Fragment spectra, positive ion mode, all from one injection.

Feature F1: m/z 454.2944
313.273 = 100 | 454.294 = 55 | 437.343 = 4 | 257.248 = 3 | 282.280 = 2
Fragments are those of a lysophosphatidylethanolamine. Mass fits LPE 16:0, C21H44NO7P, as [M+H]+. Observed at 1.5 min.

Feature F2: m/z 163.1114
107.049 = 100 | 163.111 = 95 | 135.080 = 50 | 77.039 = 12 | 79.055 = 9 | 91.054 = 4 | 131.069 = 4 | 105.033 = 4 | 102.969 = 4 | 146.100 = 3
Fragments: 135.080 C9H11O+, 107.049 C7H7O+. Composition C11H15O+; not identified further. Observed at 1.6 min.

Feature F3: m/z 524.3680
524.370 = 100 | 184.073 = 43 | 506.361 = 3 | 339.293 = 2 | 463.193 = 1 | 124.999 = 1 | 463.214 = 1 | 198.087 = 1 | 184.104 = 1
Peaks explained: 506.361 C26H53NO6P+, 184.073 C5H15NO4P+. Composition C26H55NO7P+; not identified further. Observed at 2.2 min.

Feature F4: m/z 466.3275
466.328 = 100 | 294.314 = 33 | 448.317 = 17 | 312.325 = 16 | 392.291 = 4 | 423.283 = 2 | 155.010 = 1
Peaks explained: 448.317 C23H47NO5P+, 294.314 C20H40N+. C23H49NO6P+; most likely C23H48NO6P as [M+H]+. No structure assigned. Observed at 2.8 min.

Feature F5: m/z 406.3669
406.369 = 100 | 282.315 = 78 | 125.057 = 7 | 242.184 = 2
C26H48NO2+; most likely C26H47NO2 as [M+H]+. No structure assigned. Observed at 5.0 min.

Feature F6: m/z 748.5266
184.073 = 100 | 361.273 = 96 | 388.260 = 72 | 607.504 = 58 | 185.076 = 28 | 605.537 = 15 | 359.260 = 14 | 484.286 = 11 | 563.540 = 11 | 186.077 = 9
Composition C43H75NO7P+; not identified further. Class: Glycerophospholipids. Observed at 6.4 min.

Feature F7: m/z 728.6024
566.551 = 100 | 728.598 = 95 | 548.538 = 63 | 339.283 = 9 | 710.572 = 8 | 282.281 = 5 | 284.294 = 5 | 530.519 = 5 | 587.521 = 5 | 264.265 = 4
Main product ions: 566.551 C36H72NO3+, 548.538 C36H70NO2+. Lipid HexCer 36:1;O2 (C42H81NO8, [M+H]+); chains and positions are not fixed. Observed at 6.5 min.

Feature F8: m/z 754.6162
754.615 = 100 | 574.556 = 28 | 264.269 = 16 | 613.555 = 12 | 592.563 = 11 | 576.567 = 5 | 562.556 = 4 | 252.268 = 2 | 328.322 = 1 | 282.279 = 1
Assigned ions: 574.556 C38H72NO2+, 264.269 C18H34N+. Head-group and chain ions give hexosylceramide: HexCer 18:1;O2/20:1, C44H83NO8, [M+H]+. Double-bond positions are not determined. Observed at 7.2 min.

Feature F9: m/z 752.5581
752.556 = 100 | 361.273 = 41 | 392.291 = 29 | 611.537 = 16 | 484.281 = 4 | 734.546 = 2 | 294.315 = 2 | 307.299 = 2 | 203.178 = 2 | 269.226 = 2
Fragment formulas: 392.291 C20H43NO4P+, 361.273 C23H37O3+. Lipid PE O-38:5 (C43H78NO7P, [M+H]+); chains and positions are not fixed. Observed at 7.3 min.

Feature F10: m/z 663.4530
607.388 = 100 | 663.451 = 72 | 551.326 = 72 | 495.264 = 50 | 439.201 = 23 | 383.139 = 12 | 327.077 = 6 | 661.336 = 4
Neutral losses: C4H8 (butene) to 607.388. Neutral formula C42H63O4P ([M+H]+); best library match Tris(2,4-di-tert-butylphenyl)phosphate, SMILES C(C)(C)(C)c1ccc(OP(=O)(Oc2ccc(C(C)(C)C)cc2C(C)(C)C)Oc2ccc(C(C)(C)C)cc2C(C)(C)C)c(C(C)(C)C)c1. No standard was run, so an isomer is possible. Observed at 7.6 min.

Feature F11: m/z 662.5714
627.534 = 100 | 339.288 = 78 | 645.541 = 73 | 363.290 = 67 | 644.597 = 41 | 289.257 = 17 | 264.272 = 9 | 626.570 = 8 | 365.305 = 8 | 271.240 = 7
Assigned ions: 627.534 C41H71O4+, 363.290 C23H39O3+, 339.288 C21H39O3+. diacylglycerol; DG 18:1_20:3; C41H72O5; [M+NH4]+. Chain lengths come from the fragments; sn-positions and double-bond positions are open. Observed at 7.8 min.

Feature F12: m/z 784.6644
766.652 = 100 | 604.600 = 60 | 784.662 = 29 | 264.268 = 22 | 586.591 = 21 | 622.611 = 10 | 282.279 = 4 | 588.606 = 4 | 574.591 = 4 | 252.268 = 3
Main product ions: 766.652 C46H88NO7+, 604.600 C40H78NO2+. C46H90NO8+; most likely C46H89NO8 as [M+H]+. No structure assigned. Observed at 7.8 min.

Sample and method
Source: Mus musculus
Material: dorsal root ganglia
Strain: C57BL/6
Time: 16 weeks of age
Treatment: control diet
Project: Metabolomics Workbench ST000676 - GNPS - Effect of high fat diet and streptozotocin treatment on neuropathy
